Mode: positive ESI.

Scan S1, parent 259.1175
strong (>30%): 85.029 [C4H5O2+ loss of C8H14O4]
medium (5-30%): 199.096 [C10H15O4+ loss of C2H4O2] 181.086 [C10H13O3+ loss of C2H6O3] 97.065 [C6H9O+ loss of C6H10O5] 177.091 [C11H13O2+ loss of CH6O4] 163.076 [C10H11O2+ loss of C2H8O4] 159.080 [C11H11O+ loss of CH8O5] 135.080 [C9H11O+ loss of C3H8O5] 223.096 [C12H15O4+ loss of 2 H2O] 86.032 205.086 [C12H13O3+ loss of 3 H2O] 61.040 131.085 [C10H11+ loss of C2H8O6]
weak (<5%): 117.070 [C9H9+ loss of C3H10O6]
Identity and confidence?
Likely formula C12H18O6 ([M+H]+, ion C12H19O6+). tR 2.1 min.

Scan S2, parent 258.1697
strong (>30%): 85.029 [C4H5O2+ loss of C9H19NO2] 258.170 [precursor]
medium (5-30%): 199.096 [C10H15O4+ loss of C3H9N] 97.065 [C6H9O+ loss of C7H15NO3] 60.081 [C3H10N+ loss of C10H14O4]
weak (<5%): 115.076
What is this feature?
Level 3: CAR 6:1 | C13H23NO4 | [M+H]+. tR 2.1 min.

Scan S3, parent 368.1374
strong (>30%): 175.079 [C8H15O2S+ loss of C6H11NO6] 69.070 [C5H9+] 115.075 [C6H11O2+]
medium (5-30%): 368.137 [precursor] 97.065 [C6H9O+] 61.011 [C2H5S+] 73.065 [C4H9O+] 332.116 [C14H22NO6S+ loss of 2 H2O]
weak (<5%): 350.127 [C14H24NO7S+ loss of H2O] 87.026 176.082
Identity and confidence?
Ion C14H26NO8S+; neutral C14H25NO8S, RDBE 3; structure open. tR 2.1 min.

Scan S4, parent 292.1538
strong (>30%): 292.154 [precursor] 274.144 [C16H20NO3+ loss of H2O]
medium (5-30%): 246.149 [C15H20NO2+ loss of CH2O2] 85.029 [C4H5O2+]
weak (<5%): 275.147 86.032 256.133 [C16H18NO2+ loss of 2 H2O] 232.133 135.081 163.075
What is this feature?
Likely formula C16H21NO4 ([M+H]+, ion C16H22NO4+). tR 2.1 min.
Structure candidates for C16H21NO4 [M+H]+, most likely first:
  O=C1CC2CC3C(=O)C4(O)N5CCCC13C4(C2)C(O)CC5: 0.21
  O=C1C=C2C(O)(CCCN3CCC4=CCC(O)CC423)CO1: 0.04
  none of these: 0.75

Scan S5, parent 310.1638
strong (>30%): 85.029 [C4H5O2+] 310.164 [precursor]
medium (5-30%): 149.060 [C9H9O2+ loss of C7H15NO3] 60.081 [C3H10N+] 251.091 [C13H15O5+ loss of C3H9N] 121.065 [C8H9O+ loss of C8H15NO4]
weak (<5%): 144.102
What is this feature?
Ion formula C16H24NO5+; adduct and structure open. Likely class: Fatty Acyls. tR 2.1 min.

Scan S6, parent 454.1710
strong (>30%): 278.138 [C15H20NO4+ loss of C6H8O6] 242.118 [C15H16NO2+] 260.128 [C15H18NO3+ loss of C6H10O7]
medium (5-30%): 199.112 [C14H15O+] 225.091 [C15H13O2+] 243.101 [C15H15O3+] 197.096 [C14H13O+] 114.066 279.100 [C18H15O3+ loss of C3H13NO7] 124.039 [C6H6NO2+] 175.079 261.124 141.018 [C6H5O4+] 200.106
What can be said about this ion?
Likely formula C21H27NO10 ([M+H]+, ion C21H28NO10+). tR 2.1 min.

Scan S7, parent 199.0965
strong (>30%): 135.080 [C9H11O+ loss of CH2O2 + H2O] 163.075 [C10H11O2+ loss of 2 H2O] 93.070 [C7H9+ loss of C3H6O4] 199.097 [precursor] 117.070 [C9H9+ loss of CH6O4]
medium (5-30%): 91.054 [C7H7+ loss of C3H8O4] 85.029 [C4H5O2+ loss of C6H10O2] 107.049 [C7H7O+ loss of C3H8O3] 107.086 [C8H11+ loss of C2H4O4] 121.065 [C8H9O+ loss of C2H6O3] 145.065 [C10H9O+ loss of 3 H2O] 79.054 [C6H7+ loss of C4H8O4] 153.091 [C9H13O2+ loss of CH2O2] 181.086 [C10H13O3+ loss of H2O]
What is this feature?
Ion formula C10H15O4+; adduct and structure open. May be an in-source fragment of S1. tR 2.1 min.

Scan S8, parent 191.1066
strong (>30%): 133.065 [C9H9O+ loss of C3H6O] 69.070 [C5H9+ loss of C7H6O2] 175.079 146.060
medium (5-30%): 131.086 [C10H11+ loss of C2H4O2] 115.075 [C6H11O2+ loss of C6H4] 107.086 [C8H11+ loss of C4H4O2] 145.101 [C11H13+ loss of CH2O2] 191.106 [precursor] 97.065 [C6H9O+ loss of C6H6O] 105.070 [C8H9+ loss of C4H6O2] 149.060 [C9H9O2+ loss of C3H6] 174.128 103.039
Identity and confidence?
Ion formula C12H15O2+; adduct and structure open. tR 2.1 min.

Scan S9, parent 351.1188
strong (>30%): 130.065 [C9H8N+] 172.076 [C11H10NO+ loss of C5H9NO6]
medium (5-30%): 175.087 [C10H11N2O+ loss of C6H8O6] 158.045 [C6H8NO4+ loss of C10H11NO3] 96.044 [C5H6NO+] 217.097 [C12H13N2O2+ loss of C4H6O5] 144.081 [C10H10N+] 97.028 [C5H5O2+] 158.060 [C10H8NO+ loss of C6H11NO6] 141.091 [C8H13O2+] 176.055 [C6H10NO5+ loss of C10H9NO2] 288.086 [C15H14NO5+ loss of CH5NO2] 200.071 [C12H10NO2+ loss of C4H9NO5]
weak (<5%): 131.069
Which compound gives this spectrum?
Likely formula C16H18N2O7 ([M+H]+, ion C16H19N2O7+). tR 2.2 min.

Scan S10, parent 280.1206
strong (>30%): 120.011 [C3H6NO2S+ loss of C8H16O3] 85.029 [C4H5O2+ loss of C7H17NO3S]
medium (5-30%): 95.086 [C7H11+ loss of C4H11NO5S] 89.060 [C4H9O2+ loss of C7H13NO3S] 244.100 [C11H18NO3S+ loss of 2 H2O] 216.105 [C10H18NO2S+ loss of CH2O2 + H2O] 74.006 [C2H4NS+] 113.060 [C6H9O2+ loss of C5H13NO3S] 262.111 [C11H20NO4S+ loss of H2O] 206.152 280.122 [precursor] 123.080 [C8H11O+ loss of C3H11NO4S] 263.094 [C11H19O5S+ loss of NH3] 88.039 [C3H6NO2+ loss of C8H16O3S]
Identity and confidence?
Likely formula C11H21NO5S ([M+H]+, ion C11H22NO5S+). Likely class: Carboxylic acids and derivatives. tR 2.2 min.
Structure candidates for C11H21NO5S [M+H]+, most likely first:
  CCCCCC(O)C(SCC(N)C(=O)O)C(=O)O (in silico): 0.15
  none of these: 0.85

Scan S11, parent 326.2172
strong (>30%): 89.060 [C4H9O2+] 133.086 [C6H13O3+ loss of C8H19NO4] 263.149 [C12H23O6+ loss of C2H9NO]
medium (5-30%): 177.112 [C8H17O4+ loss of C6H15NO3] 113.060 [C6H9O2+] 87.044 [C4H7O2+] 183.113 116.071 [C5H10NO2+] 155.118 177.074
weak (<5%): 175.079 70.065 [C4H8N+] 100.076 [C5H10NO+] 169.133
Which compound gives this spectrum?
Ion formula C14H32NO7+; adduct and structure open. This ion alone may not settle the call. tR 2.2 min.

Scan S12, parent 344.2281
strong (>30%): 89.060 [C4H9O2+ from *CCOCCO] 133.086 [C6H13O3+ from *CCOCCOCCO]
medium (5-30%): 327.201 [C14H31O8+ loss of NH3] 177.112 [C8H17O4+ from *CCOCCOCCOCCO] 116.071
weak (<5%): 85.029
What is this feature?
C14H30O8, seen as [M+NH4]+; assigned to heptaethylene glycol, OCCOCCOCCOCCOCCOCCOCCO. Likely class: Organooxygen compounds. tR 2.2 min.
Structure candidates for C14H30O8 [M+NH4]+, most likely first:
  heptaethylene glycol, OCCOCCOCCOCCOCCOCCOCCO: 0.96
  none of these: 0.04

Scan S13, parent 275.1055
strong (>30%): 116.071 [C5H10NO2+ loss of C6H9NO2S]
medium (5-30%): 70.065 [C4H8N+] 104.053 [C4H10NS+ loss of C7H9NO4] 151.075 [C9H11O2+ loss of C2H8N2O2S] 56.050 [C3H6N+]
weak (<5%): 119.049 [C8H7O+ loss of C3H12N2O3S] 61.011 133.065
Which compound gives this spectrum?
Likely formula C11H18N2O4S ([M+H]+, ion C11H19N2O4S+). Likely class: Carboxylic acids and derivatives. tR 2.2 min.
Structure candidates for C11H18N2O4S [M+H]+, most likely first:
  CSCCC(NC=O)C(=O)N1CCCC1C(=O)O (in silico): 0.23
  none of these: 0.77

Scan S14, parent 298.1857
strong (>30%): 89.060 [C4H9O2+] 263.149 [C12H23O6+ loss of H2O + NH3] 113.060 [C6H9O2+ loss of C6H19NO5] 133.086 [C6H13O3+ loss of C6H15NO4] 177.112 [C8H17O4+ loss of C4H11NO3]
medium (5-30%): 87.044 [C4H7O2+]
weak (<5%): 131.070 [C6H11O3+ loss of C6H17NO4] 114.066
What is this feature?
Likely formula C12H24O7 ([M+NH4]+, ion C12H28NO7+). Likely class: Organooxygen compounds. tR 2.2 min.
Structure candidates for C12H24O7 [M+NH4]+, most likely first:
  O=CCOCCOCCOCCOCCOCCO: 0.15
  1,4,7,10,13,16-hexaoxacyclooctadecan-2-ol, OC1COCCOCCOCCOCCOCCO1: 0.08
  1,4,7,10,13-pentaoxacycloheptadecane-15,16-diol, OC1COCCOCCOCCOCCOCC1O: 0.07
  O=C(CCCO)OCCOCCOCCOCCO (in silico): 0.06
  none of these: 0.64

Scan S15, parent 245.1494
strong (>30%): 130.050 [C5H8NO3+ from *C(CCC(N)=O)C(=O)O] 129.066 [C5H9N2O2+ loss of C6H12O2]
medium (5-30%): 147.076 [C5H11N2O3+ from *NC(CCC(N)=O)C(=O)O] 84.044 [C4H6NO+ loss of C7H15NO3] 83.060 [C4H7N2+ loss of C7H14O4] 116.107 [C6H14NO+ from *NC(=O)CCCCC] 71.086 [C5H11+ from *CCCCC] 210.149 99.080 [C6H11O+ from *C(=O)CCCCC] 101.071 [C4H9N2O+ loss of C7H12O3]
weak (<5%): 198.149
Best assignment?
C11H20N2O4, [M+H]+, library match (level 2). SMILES NC(=O)CCC(NC(=O)CCCCC)C(=O)O Isomers are not excluded. tR 2.2 min.

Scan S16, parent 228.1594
strong (>30%): 130.050 [C5H8NO3+ loss of C7H14] 210.149 [C12H20NO2+ loss of H2O] 84.044 [C4H6NO+ loss of C8H16O2]
medium (5-30%): 228.160 [precursor] 116.107 [C6H14NO+ loss of C6H8O2] 192.138 [C12H18NO+ loss of 2 H2O] 102.055 [C4H8NO2+ loss of C8H14O] 71.086 [C5H11+ loss of C7H11NO3] 198.149 [C11H20NO2+ loss of CH2O] 70.065 [C4H8N+ loss of C8H14O3] 133.101 [C10H13+ loss of C2H9NO3] 99.080 [C6H11O+ loss of C6H11NO2] 158.988 93.070 [C7H9+ loss of C5H13NO3]
What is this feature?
Ion formula C12H22NO3+; adduct and structure open. tR 2.2 min.

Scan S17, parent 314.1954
strong (>30%): 314.195 [precursor] 85.028 [C4H5O2+] 151.075 [C9H11O2+ loss of C7H17NO3] 153.091 [C9H13O2+ loss of C7H15NO3] 135.080 [C9H11O+ loss of C7H17NO4] 130.050 [C5H8NO3+ loss of C11H20O2] 149.060 [C9H9O2+ loss of C7H19NO3]
medium (5-30%): 103.039 [C4H7O3+] 107.086 [C8H11+] 125.096 [C8H13O+ loss of C8H15NO4] 93.070 [C7H9+] 147.076 84.044 [C4H6NO+] 123.080 [C8H11O+ loss of C8H17NO4]
Which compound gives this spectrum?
Lipid: CAR 9:2;O (C16H27NO5, [M+H]+). tR 2.2 min.

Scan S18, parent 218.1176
strong (>30%): 172.112 [C12H14N+ loss of CH2O2]
medium (5-30%): 86.060 [C4H8NO+ loss of C9H8O] 218.118 [precursor] 86.097 [C5H12N+ loss of C8H4O2] 55.055 [C4H7+ loss of C9H9NO2] 91.054 [C7H7+ loss of C6H9NO2] 129.070 [C10H9+ loss of C3H7NO2] 132.102 82.065 [C5H8N+ loss of C8H8O2] 173.116 118.065 [C8H8N+ loss of C5H8O2]
weak (<5%): 155.086 [C12H11+ loss of CH5NO2] 172.133 78.055
Which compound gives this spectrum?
Likely formula C13H15NO2 ([M+H]+, ion C13H16NO2+). tR 2.2 min.

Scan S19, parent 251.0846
strong (>30%): 234.058 [C12H12NO2S+ loss of NH3] 216.048 [C12H10NOS+ loss of H2O + NH3]
medium (5-30%): 219.035 [C11H9NO2S+•] 192.048 [C10H10NOS+ loss of C2H5NO] 169.052 [C11H7NO+•] 157.076 [C10H9N2+ loss of C2H6O2S] 143.073 174.037 [C10H8NS+ loss of C2H7NO2] 201.024 146.060 [C9H8NO+ loss of C3H7NOS] 158.084 187.063
weak (<5%): 235.062 130.065 [C9H8N+ loss of C3H7NO2S]
Annotation?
Likely formula C12H14N2O2S ([M+H]+, ion C12H15N2O2S+). tR 2.2 min.
Structure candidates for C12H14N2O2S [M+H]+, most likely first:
  CSc1[nH]c2ccccc2c1CC(N)C(=O)O (in silico): 0.18
  none of these: 0.82

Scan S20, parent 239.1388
strong (>30%): 120.066 [C4H10NO3+ loss of C8H9N] 175.123 [C11H15N2+ loss of CH2O2 + H2O] 91.054 [C7H7+ loss of C5H12N2O3] 102.055 [C4H8NO2+ loss of C8H11NO] 211.144 [C11H19N2O2+ loss of CO] 225.087 74.060 [C3H8NO+ loss of C9H11NO2] 148.112 [C10H14N+ loss of C2H5NO3]
medium (5-30%): 84.081 [C5H10N+ loss of C7H9NO3] 56.050 [C3H6N+ loss of C9H13NO3] 239.138 [precursor] 197.092 [C9H13N2O3+ loss of C3H6] 130.086 [C6H12NO2+ loss of C6H7NO] 82.065 [C5H8N+ loss of C7H11NO3]
What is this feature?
Ion formula probably C12H19N2O3+. tR 2.3 min.

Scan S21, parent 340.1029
strong (>30%): 164.071 [C9H10NO2+ loss of C6H8O6]
medium (5-30%): 85.028 [C4H5O2+] 137.060 [C8H9O2+] 179.070 [C10H11O3+ loss of C5H7NO5] 340.105 [precursor]
weak (<5%): 113.023 [C5H5O3+] 141.018 [C6H5O4+ loss of C9H13NO4] 165.074 60.081 131.034 103.039
Which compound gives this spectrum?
Ion formula C15H18NO8+; adduct and structure open. Likely class: Organooxygen compounds. tR 2.3 min.

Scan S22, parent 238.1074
strong (>30%): 120.066 [C4H10NO3+ from *NC(C(=O)O)C(C)O] 91.054 [C7H7+ benzyl/tropylium] 102.055 [C4H8NO2+ loss of C8H8O2] 74.060 [C3H8NO+ loss of C9H8O3]
medium (5-30%): 56.050 [C3H6N+ loss of C9H10O4] 114.066 175.123 225.087 220.097 [C12H14NO3+ loss of H2O] 211.144 61.040 77.006 192.102 [C11H14NO2+ loss of CH2O2] 148.112
Annotation?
Level 2: C12H15NO4 | [M+H]+ | CC(O)C(NC(=O)Cc1ccccc1)C(=O)O. tR 2.3 min.

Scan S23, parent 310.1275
strong (>30%): 85.029 [C4H5O2+]
medium (5-30%): 310.128 [precursor] 251.055 [C12H11O6+ loss of C3H9N] 167.034 [C8H7O4+ loss of C7H13NO2] 149.023 [C8H5O3+ loss of C7H15NO3]
weak (<5%): 60.081
Identity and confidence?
Ion formula C15H20NO6+; adduct and structure open. tR 2.3 min.

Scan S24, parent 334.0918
strong (>30%): 130.065 [C9H8N+] 220.133
medium (5-30%): 84.081 [C5H10N+] 170.060 [C11H8NO+ loss of C5H8O6] 204.102 [C12H14NO2+ loss of C4H2O5] 221.137 147.044 [C9H7O2+ loss of C7H9NO5] 85.029 [C4H5O2+] 141.018 [C6H5O4+ loss of C10H11NO3]
weak (<5%): 176.071 [C10H10NO2+ loss of C6H6O5] 184.076 [C12H10NO+ loss of C4H6O6] 196.076 [C13H10NO+ loss of C3H6O6] 131.069 317.185
Best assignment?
Ion formula C16H16NO7+; adduct and structure open. tR 2.3 min.
Structure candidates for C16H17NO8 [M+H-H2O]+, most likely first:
  Indolylacetylglucuronide, O=C(Cc1c[nH]c2ccccc12)OC1OC(C(=O)O)C(O)C(O)C1O: 0.20
  none of these: 0.80

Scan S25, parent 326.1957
strong (>30%): 85.029 [C4H5O2+] 326.198 [precursor] 119.086 [C9H11+] 147.080 [C10H11O+ loss of C7H17NO4]
medium (5-30%): 183.113 238.017 155.118 60.081 [C3H10N+] 133.048 116.071 [C5H10NO2+] 266.150 [C15H22O4+•] 193.108 [C8H17O5+ loss of C9H11N] 130.050 [C5H8NO3+ loss of C12H20O2] 165.091 [C10H13O2+ loss of C7H15NO3]
Identity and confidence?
Lipid: CAR 10:3;O (C17H27NO5, [M+H]+). The places of the oxygens and of any double bond are not determined. tR 2.3 min.

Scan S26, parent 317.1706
strong (>30%): 97.101 [C7H13+] 170.118 [C9H16NO2+ loss of C5H9NO4] 130.050 [C5H8NO3+ loss of C9H17NO3] 129.066 [C5H9N2O2+ loss of C9H16O4] 84.044 [C4H6NO+] 143.107 [C8H15O2+ loss of C6H10N2O4] 147.076 [C5H11N2O3+ loss of C9H14O3] 253.154 [C13H21N2O3+ loss of CH2O2 + H2O] 125.096 [C8H13O+ loss of C6H12N2O5] 142.123 [C8H16NO+ loss of C6H9NO5]
medium (5-30%): 188.128 [C9H18NO3+ loss of C5H7NO3] 281.149 [C14H21N2O4+ loss of 2 H2O] 85.028 [C4H5O2+] 83.060 [C4H7N2+]
Identity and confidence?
Likely formula C14H24N2O6 ([M+H]+, ion C14H25N2O6+). Likely class: Carboxylic acids and derivatives. tR 2.3 min.

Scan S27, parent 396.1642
strong (>30%): 260.113 [C11H18NO6+ loss of C8H8O2] 396.166 [precursor] 242.102 [C11H16NO5+ loss of C8H10O3] 167.107 [C10H15O2+] 378.155 [C19H24NO7+ loss of H2O] 121.101 [C9H13+] 84.081 [C5H10N+]
medium (5-30%): 149.096 [C10H13O+] 93.070 [C7H9+] 156.102 [C8H14NO2+] 360.144 [C19H22NO6+ loss of 2 H2O] 185.117 [C10H17O3+] 139.112 [C9H15O+] 107.086 [C8H11+]
Best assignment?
Ion formula probably C19H26NO8+. tR 2.4 min.

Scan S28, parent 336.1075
strong (>30%): 160.076 [C10H10NO+ loss of C6H8O6]
medium (5-30%): 143.049 [C10H7O+ loss of C6H11NO6] 85.028 [C4H5O2+] 184.076 [C12H10NO+ loss of C4H8O6] 159.068 113.023 [C5H5O3+] 131.034 [C5H7O4+] 225.079 115.054 [C9H7+] 141.018 [C6H5O4+ loss of C10H13NO3]
weak (<5%): 161.079 159.029
Annotation?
Likely formula C16H17NO7 ([M+H]+, ion C16H18NO7+). Likely class: Organooxygen compounds. tR 2.4 min.
Structure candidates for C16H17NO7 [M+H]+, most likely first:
  Nc1c(OC2OC(C(=O)O)C(O)C(O)C2O)ccc2ccccc12: 0.10
  none of these: 0.90

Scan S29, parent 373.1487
strong (>30%): 197.117 [C11H17O3+ loss of C6H8O6] 179.106 [C11H15O2+ loss of C6H10O7]
medium (5-30%): 237.102 135.117 [C10H15+] 141.018 [C6H5O4+] 107.086 [C8H11+] 161.096 [C11H13O+] 324.171 197.165 133.101 [C10H13+] 238.106 85.029 [C4H5O2+] 198.120 99.044 [C5H7O2+]
What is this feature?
Likely formula C17H24O9 ([M+H]+, ion C17H25O9+). tR 2.4 min.
Structure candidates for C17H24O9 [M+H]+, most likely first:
  CC1(C)CC(OC2OC(C(=O)O)C(O)C(O)C2O)CC2(C)OC(=O)C=C12 (in silico): 0.18
  none of these: 0.82

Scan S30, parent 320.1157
strong (>30%): 135.080 [C9H11O+ loss of C4H11NO5S] 163.075 [C10H11O2+ loss of C3H11NO4S] 181.086 [C10H13O3+ loss of C3H9NO3S] 144.044 [C9H6NO+ loss of C4H16O5S] 320.115 [precursor] 117.070 [C9H9+] 199.096 [C10H15O4+ loss of C3H7NO2S]
medium (5-30%): 284.094 [C13H18NO4S+ loss of 2 H2O] 171.047 [C8H11O2S+ loss of C5H11NO4] 93.070 [C7H9+] 88.039 [C3H6NO2+] 274.110 [C12H20NO4S+ loss of CH2O2] 153.091 [C9H13O2+ loss of C4H9NO4S] 122.027 [C3H8NO2S+ loss of C10H14O4]
Which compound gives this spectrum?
Likely formula C13H21NO6S ([M+H]+, ion C13H22NO6S+). Likely class: Carboxylic acids and derivatives. tR 2.4 min.

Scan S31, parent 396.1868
strong (>30%): 167.107 [C10H15O2+] 149.096 [C10H13O+] 121.101 [C9H13+] 185.117 [C10H17O3+] 107.086 [C8H11+]
medium (5-30%): 93.070 [C7H9+] 139.112 [C9H15O+] 97.065 [C6H9O+] 203.128 [C10H19O4+ loss of C6H11NO6] 141.018 [C6H5O4+] 99.080 [C6H11O+] 260.113 [C11H18NO6+ loss of C5H12O4] 61.040 81.070 [C6H9+]
Which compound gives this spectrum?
Likely formula C16H26O10 ([M+NH4]+, ion C16H30NO10+). tR 2.4 min.

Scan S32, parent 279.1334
strong (>30%): 175.123 [C11H15N2+ loss of C3H4O4] 148.112 [C10H14N+ loss of C4H5NO4] 122.060 [C7H8NO+ loss of C7H11NO3] 82.065 [C5H8N+ loss of C9H11NO4] 146.096 [C10H12N+ loss of C4H7NO4] 134.096 [C9H12N+ loss of C5H7NO4]
medium (5-30%): 128.071 [C6H10NO2+ loss of C8H9NO2] 191.118 [C11H15N2O+ loss of C3H4O3] 192.102 [C11H14NO2+ loss of C3H5NO2] 237.123 [C12H17N2O3+ loss of C2H2O] 84.081 [C5H10N+ loss of C9H9NO4] 94.065 [C6H8N+ loss of C8H11NO4] 219.113 [C12H15N2O2+ loss of C2H4O2] 148.076 [C9H10NO+ loss of C5H9NO3]
Best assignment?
Ion formula probably C14H19N2O4+. tR 2.4 min.

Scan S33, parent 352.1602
strong (>30%): 99.080 [C6H11O+] 159.102 [C8H15O3+ loss of C6H11NO6]
medium (5-30%): 141.091 [C8H13O2+] 81.070 [C6H9+] 130.065 71.086 [C5H11+]
weak (<5%): 123.080 [C8H11O+] 95.086 [C7H11+] 85.029 160.105
Annotation?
Ion formula C14H26NO9+; adduct and structure open. tR 2.4 min.

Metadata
Organism: Homo sapiens
Acquired on: Q Exactive
Sample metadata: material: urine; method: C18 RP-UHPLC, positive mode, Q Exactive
Dataset: IIN - Seed Urine Data
